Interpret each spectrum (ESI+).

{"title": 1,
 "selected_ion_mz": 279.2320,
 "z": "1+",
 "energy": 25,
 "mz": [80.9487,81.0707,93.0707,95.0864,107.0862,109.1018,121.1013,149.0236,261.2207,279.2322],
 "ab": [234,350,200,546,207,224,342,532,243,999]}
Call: The ion is C18H31O2+. Likely class: Fatty Acyls. RT 20.2 min.
Peak assignments: m/z 81.0707 C6H9+; m/z 93.0707 C7H9+; m/z 95.0864 C7H11+; m/z 107.0862 C8H11+; m/z 109.1018 C8H13+; m/z 121.1013 C9H13+; m/z 279.2322 precursor

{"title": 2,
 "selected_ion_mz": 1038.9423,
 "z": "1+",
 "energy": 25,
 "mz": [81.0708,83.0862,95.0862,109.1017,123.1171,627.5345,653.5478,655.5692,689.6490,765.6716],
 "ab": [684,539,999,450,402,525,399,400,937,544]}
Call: The ion is C67H124NO6+. RT 17.4 min.
Peak assignments: m/z 81.0708 C6H9+; m/z 83.0862 C6H11+; m/z 95.0862 C7H11+; m/z 109.1017 C8H13+; m/z 123.1171 C9H15+; m/z 655.5692 C43H75O4+; m/z 689.6490 C45H85O4+

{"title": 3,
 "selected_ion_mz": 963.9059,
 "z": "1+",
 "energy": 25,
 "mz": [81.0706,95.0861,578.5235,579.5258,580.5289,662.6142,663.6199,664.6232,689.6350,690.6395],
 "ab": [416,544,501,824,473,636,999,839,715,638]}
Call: The ion is C60H119N2O6+. Another ion of the same compound would help confirm this. RT 17.3 min.
Peak assignments: m/z 81.0706 C6H9+; m/z 95.0861 C7H11+; m/z 689.6350 C44H83NO4+•

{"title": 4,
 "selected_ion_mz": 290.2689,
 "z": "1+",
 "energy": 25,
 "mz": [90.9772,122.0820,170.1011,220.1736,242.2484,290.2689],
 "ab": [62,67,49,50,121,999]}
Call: The ion is C16H36NO3+. RT 23.5 min.
Chance of each structure for C16H32O3 [M+NH4]+: 16-hydroxypalmitic acid, O=C(O)CCCCCCCCCCCCCCCO (10%); something else (90%)
Peak assignments: m/z 122.0820 C4H12NO3+; m/z 242.2484 C15H32NO+ (CH4O2 lost); m/z 290.2689 precursor

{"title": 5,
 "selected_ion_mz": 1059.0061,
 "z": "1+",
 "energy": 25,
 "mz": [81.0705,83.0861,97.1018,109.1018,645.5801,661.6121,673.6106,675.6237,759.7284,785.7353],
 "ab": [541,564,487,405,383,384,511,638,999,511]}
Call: Likely formula C68H128O6 ([M+NH4]+, ion C68H132NO6+). Likely class: Glycerolipids. RT 17.9 min.
Peak assignments: m/z 81.0705 C6H9+; m/z 83.0861 C6H11+; m/z 97.1018 C7H13+; m/z 109.1018 C8H13+; m/z 759.7284 C50H95O4+

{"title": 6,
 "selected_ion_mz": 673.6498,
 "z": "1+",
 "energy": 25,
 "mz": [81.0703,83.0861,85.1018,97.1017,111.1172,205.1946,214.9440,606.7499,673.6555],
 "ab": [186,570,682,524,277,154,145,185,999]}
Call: Precursor ion composition C45H85O3+; no structure assigned. RT 17.6 min.
Peak assignments: m/z 81.0703 C6H9+; m/z 83.0861 C6H11+; m/z 85.1018 C6H13+; m/z 97.1017 C7H13+; m/z 111.1172 C8H15+; m/z 673.6555 precursor

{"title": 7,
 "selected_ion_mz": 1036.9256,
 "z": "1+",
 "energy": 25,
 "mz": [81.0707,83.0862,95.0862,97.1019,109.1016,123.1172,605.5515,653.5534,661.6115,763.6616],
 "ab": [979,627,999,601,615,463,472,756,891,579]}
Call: Best ion formula, uncertain: C67H122NO6+. RT 17.1 min.
Peak assignments: m/z 81.0707 C6H9+; m/z 83.0862 C6H11+; m/z 95.0862 C7H11+; m/z 97.1019 C7H13+; m/z 109.1016 C8H13+; m/z 123.1172 C9H15+; m/z 605.5515 C39H73O4+; m/z 653.5534 C43H73O4+; m/z 763.6616 C51H87O4+

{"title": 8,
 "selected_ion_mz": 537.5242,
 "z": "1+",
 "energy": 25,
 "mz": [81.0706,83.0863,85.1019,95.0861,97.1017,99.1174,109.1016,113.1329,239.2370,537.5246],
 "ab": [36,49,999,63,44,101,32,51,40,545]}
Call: Formula only (level 4): ion C35H69O3+; adduct uncertain. RT 17.0 min.
Peak assignments: m/z 83.0863 C6H11+; m/z 85.1019 C6H13+; m/z 95.0861 C7H11+; m/z 97.1017 C7H13+; m/z 99.1174 C7H15+; m/z 113.1329 C8H17+; m/z 537.5246 precursor

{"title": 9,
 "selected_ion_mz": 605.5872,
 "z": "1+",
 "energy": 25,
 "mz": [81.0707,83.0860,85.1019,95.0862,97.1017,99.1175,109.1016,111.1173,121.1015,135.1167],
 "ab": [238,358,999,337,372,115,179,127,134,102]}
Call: Formula only (level 4): ion C40H77O3+; adduct uncertain. RT 17.3 min.
Peak assignments: m/z 81.0707 C6H9+; m/z 83.0860 C6H11+; m/z 85.1019 C6H13+; m/z 95.0862 C7H11+; m/z 97.1017 C7H13+; m/z 99.1175 C7H15+; m/z 109.1016 C8H13+; m/z 111.1173 C8H15+; m/z 121.1015 C9H13+; m/z 135.1167 C10H15+

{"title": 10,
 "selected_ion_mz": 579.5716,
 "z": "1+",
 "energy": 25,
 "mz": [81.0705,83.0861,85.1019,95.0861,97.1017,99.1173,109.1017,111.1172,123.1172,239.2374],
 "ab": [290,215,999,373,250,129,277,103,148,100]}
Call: The ion is best explained as C38H75O3+. RT 17.3 min.
Peak assignments: m/z 81.0705 C6H9+; m/z 83.0861 C6H11+; m/z 85.1019 C6H13+; m/z 95.0861 C7H11+; m/z 97.1017 C7H13+; m/z 99.1173 C7H15+; m/z 109.1017 C8H13+; m/z 111.1172 C8H15+; m/z 123.1172 C9H15+; m/z 239.2374 C16H31O+

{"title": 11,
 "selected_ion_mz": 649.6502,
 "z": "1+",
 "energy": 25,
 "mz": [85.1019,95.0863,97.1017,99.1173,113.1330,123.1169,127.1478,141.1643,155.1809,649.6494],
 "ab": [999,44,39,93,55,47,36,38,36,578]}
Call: Formula only (level 4): ion C43H85O3+; adduct uncertain. RT 17.8 min.
Peak assignments: m/z 85.1019 C6H13+; m/z 95.0863 C7H11+; m/z 99.1173 C7H15+; m/z 113.1330 C8H17+; m/z 123.1169 C9H15+; m/z 649.6494 precursor

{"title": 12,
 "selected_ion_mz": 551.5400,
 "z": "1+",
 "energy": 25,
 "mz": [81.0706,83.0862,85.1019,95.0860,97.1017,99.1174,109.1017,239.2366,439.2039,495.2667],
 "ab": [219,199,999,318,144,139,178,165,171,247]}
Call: The ion is C36H71O3+. RT 17.1 min.
Peak assignments: m/z 81.0706 C6H9+; m/z 83.0862 C6H11+; m/z 85.1019 C6H13+; m/z 95.0860 C7H11+; m/z 97.1017 C7H13+; m/z 99.1174 C7H15+; m/z 109.1017 C8H13+

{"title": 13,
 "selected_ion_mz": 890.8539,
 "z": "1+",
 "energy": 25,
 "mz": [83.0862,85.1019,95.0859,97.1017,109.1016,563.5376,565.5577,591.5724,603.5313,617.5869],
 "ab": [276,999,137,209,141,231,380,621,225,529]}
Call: Best ion formula, uncertain: C57H112NO5+. RT 17.3 min.
Peak assignments: m/z 83.0862 C6H11+; m/z 85.1019 C6H13+; m/z 95.0859 C7H11+; m/z 97.1017 C7H13+; m/z 109.1016 C8H13+; m/z 565.5577 C37H73O3+; m/z 591.5724 C39H75O3+

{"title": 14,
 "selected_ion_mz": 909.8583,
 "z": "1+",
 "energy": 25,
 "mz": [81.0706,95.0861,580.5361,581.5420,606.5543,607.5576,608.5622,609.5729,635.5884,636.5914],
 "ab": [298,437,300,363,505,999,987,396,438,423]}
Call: The ion is C56H113N2O6+. Another ion of the same compound would help confirm this. RT 17.1 min.
Peak assignments: m/z 81.0706 C6H9+; m/z 95.0861 C7H11+

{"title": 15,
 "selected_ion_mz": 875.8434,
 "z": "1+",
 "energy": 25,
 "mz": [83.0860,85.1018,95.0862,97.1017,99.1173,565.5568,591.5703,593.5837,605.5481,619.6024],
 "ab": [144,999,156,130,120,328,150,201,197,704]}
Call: Best ion formula, uncertain: C57H111O5+. RT 17.4 min.
Peak assignments: m/z 83.0860 C6H11+; m/z 85.1018 C6H13+; m/z 95.0862 C7H11+; m/z 97.1017 C7H13+; m/z 99.1173 C7H15+; m/z 565.5568 C37H73O3+

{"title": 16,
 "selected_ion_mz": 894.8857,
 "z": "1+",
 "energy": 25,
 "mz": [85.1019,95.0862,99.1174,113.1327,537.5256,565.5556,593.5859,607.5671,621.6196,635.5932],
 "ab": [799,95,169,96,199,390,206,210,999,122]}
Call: Best ion formula, uncertain: C57H116NO5+. RT 17.6 min.
Peak assignments: m/z 85.1019 C6H13+; m/z 95.0862 C7H11+; m/z 99.1174 C7H15+; m/z 113.1327 C8H17+; m/z 537.5256 C35H69O3+; m/z 621.6196 C41H81O3+

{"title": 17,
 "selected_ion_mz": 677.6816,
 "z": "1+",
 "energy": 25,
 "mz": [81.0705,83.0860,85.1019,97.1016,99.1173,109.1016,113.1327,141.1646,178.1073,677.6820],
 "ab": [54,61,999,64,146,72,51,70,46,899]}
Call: Level 4: C45H89O3+. RT 17.9 min.
Peak assignments: m/z 81.0705 C6H9+; m/z 83.0860 C6H11+; m/z 85.1019 C6H13+; m/z 97.1016 C7H13+; m/z 99.1173 C7H15+; m/z 109.1016 C8H13+; m/z 113.1327 C8H17+; m/z 141.1646 C10H21+; m/z 677.6820 precursor

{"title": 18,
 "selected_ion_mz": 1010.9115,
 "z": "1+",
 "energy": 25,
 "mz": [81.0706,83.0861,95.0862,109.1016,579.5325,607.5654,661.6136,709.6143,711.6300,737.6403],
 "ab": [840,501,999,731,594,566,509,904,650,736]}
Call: triacylglycerol; TG 62:5; C65H116O6; [M+NH4]+. RT 17.2 min.
Peak assignments: m/z 81.0706 C6H9+; m/z 83.0861 C6H11+; m/z 95.0862 C7H11+; m/z 109.1016 C8H13+; m/z 709.6143 C47H81O4+; m/z 711.6300 C47H83O4+

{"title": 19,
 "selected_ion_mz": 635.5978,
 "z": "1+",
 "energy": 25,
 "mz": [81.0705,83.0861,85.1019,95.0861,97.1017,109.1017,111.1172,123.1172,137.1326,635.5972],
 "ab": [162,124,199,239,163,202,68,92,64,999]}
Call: The ion is C41H79O4+. RT 17.3 min.
Peak assignments: m/z 81.0705 C6H9+; m/z 83.0861 C6H11+; m/z 85.1019 C6H13+; m/z 95.0861 C7H11+; m/z 97.1017 C7H13+; m/z 109.1017 C8H13+; m/z 111.1172 C8H15+; m/z 123.1172 C9H15+; m/z 137.1326 C10H17+; m/z 635.5972 precursor

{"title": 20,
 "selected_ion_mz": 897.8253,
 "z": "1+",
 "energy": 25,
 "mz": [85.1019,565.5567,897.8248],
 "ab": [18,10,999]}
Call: Best ion formula, uncertain: C57H110NaO5+. RT 17.4 min.
Peak assignments: m/z 85.1019 C6H13+; m/z 565.5567 C37H73O3+; m/z 897.8248 precursor

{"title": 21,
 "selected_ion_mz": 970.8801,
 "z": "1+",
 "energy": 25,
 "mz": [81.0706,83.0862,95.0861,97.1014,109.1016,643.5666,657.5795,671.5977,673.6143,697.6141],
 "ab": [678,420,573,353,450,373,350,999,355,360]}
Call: Lipid: TG 59:4 (C62H112O6, [M+NH4]+). Only the total of carbons and double bonds is known. RT 17.0 min.
Peak assignments: m/z 81.0706 C6H9+; m/z 83.0862 C6H11+; m/z 95.0861 C7H11+; m/z 97.1014 C7H13+; m/z 109.1016 C8H13+; m/z 673.6143 C44H81O4+

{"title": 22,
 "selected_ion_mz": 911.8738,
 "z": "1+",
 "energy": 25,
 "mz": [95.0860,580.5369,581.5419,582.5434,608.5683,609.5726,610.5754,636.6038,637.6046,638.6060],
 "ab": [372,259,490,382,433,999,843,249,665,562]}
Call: The ion is C56H115N2O6+. Another ion of the same compound would help confirm this. RT 17.3 min.
Peak assignments: m/z 95.0860 C7H11+

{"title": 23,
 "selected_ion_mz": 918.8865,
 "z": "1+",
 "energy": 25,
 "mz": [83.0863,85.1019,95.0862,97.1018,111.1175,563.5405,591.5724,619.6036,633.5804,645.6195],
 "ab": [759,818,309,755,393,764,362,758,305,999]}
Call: Likely formula C59H112O5 ([M+NH4]+, ion C59H116NO5+). RT 17.4 min.
Peak assignments: m/z 83.0863 C6H11+; m/z 85.1019 C6H13+; m/z 95.0862 C7H11+; m/z 97.1018 C7H13+; m/z 111.1175 C8H15+; m/z 591.5724 C39H75O3+; m/z 619.6036 C41H79O3+; m/z 645.6195 C43H81O3+

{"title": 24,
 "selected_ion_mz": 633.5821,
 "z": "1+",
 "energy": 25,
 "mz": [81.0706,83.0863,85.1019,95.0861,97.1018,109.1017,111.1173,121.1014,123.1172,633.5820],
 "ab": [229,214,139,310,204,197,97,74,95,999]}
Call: The ion is C41H77O4+. RT 17.1 min.
Peak assignments: m/z 81.0706 C6H9+; m/z 83.0863 C6H11+; m/z 85.1019 C6H13+; m/z 95.0861 C7H11+; m/z 97.1018 C7H13+; m/z 109.1017 C8H13+; m/z 111.1173 C8H15+; m/z 121.1014 C9H13+; m/z 123.1172 C9H15+; m/z 633.5820 precursor

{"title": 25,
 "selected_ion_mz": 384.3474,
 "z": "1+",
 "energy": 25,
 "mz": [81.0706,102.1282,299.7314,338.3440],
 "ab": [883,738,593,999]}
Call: The ion is C23H46NO3+. RT 19.0 min.
Peak assignments: m/z 81.0706 C6H9+; m/z 102.1282 C6H16N+; m/z 338.3440 C22H44NO+ (CH2O2 lost)

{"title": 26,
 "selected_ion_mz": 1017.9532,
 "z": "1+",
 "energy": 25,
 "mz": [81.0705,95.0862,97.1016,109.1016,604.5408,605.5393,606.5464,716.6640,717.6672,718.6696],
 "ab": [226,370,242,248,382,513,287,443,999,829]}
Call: The ion is C64H125N2O6+. Another ion of the same compound would help confirm this. RT 17.5 min.
Peak assignments: m/z 81.0705 C6H9+; m/z 95.0862 C7H11+; m/z 97.1016 C7H13+; m/z 109.1016 C8H13+; m/z 605.5393 C38H71NO4+•; m/z 717.6672 C46H87NO4+•

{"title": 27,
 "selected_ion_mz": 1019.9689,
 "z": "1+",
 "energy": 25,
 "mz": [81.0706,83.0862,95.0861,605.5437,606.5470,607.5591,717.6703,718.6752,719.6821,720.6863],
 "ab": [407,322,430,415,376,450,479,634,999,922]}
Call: The ion is C64H127N2O6+. Another ion of the same compound would help confirm this. RT 17.7 min.
Peak assignments: m/z 81.0706 C6H9+; m/z 83.0862 C6H11+; m/z 95.0861 C7H11+; m/z 606.5470 C38H72NO4+; m/z 718.6752 C46H88NO4+

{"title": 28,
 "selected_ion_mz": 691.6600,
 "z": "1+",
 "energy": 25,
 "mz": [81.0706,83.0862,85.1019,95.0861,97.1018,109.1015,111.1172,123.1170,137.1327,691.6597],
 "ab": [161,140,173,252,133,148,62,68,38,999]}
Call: Level 4: C45H87O4+. RT 17.7 min.
Peak assignments: m/z 81.0706 C6H9+; m/z 83.0862 C6H11+; m/z 85.1019 C6H13+; m/z 95.0861 C7H11+; m/z 97.1018 C7H13+; m/z 109.1015 C8H13+; m/z 111.1172 C8H15+; m/z 123.1170 C9H15+; m/z 137.1327 C10H17+; m/z 691.6597 precursor

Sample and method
Species: Homo sapiens
Mass spectrometer: Thermo Q Exactive Orbitrap
Genotype: STBD1 knockdown (shSTBD1)
Strain: RCC4
Medium: DMEM with 10% fetal bovine serum
Extract: methanol-chloroform lipid extraction
Method: positive ion mode
Material: renal cancer cells
Title: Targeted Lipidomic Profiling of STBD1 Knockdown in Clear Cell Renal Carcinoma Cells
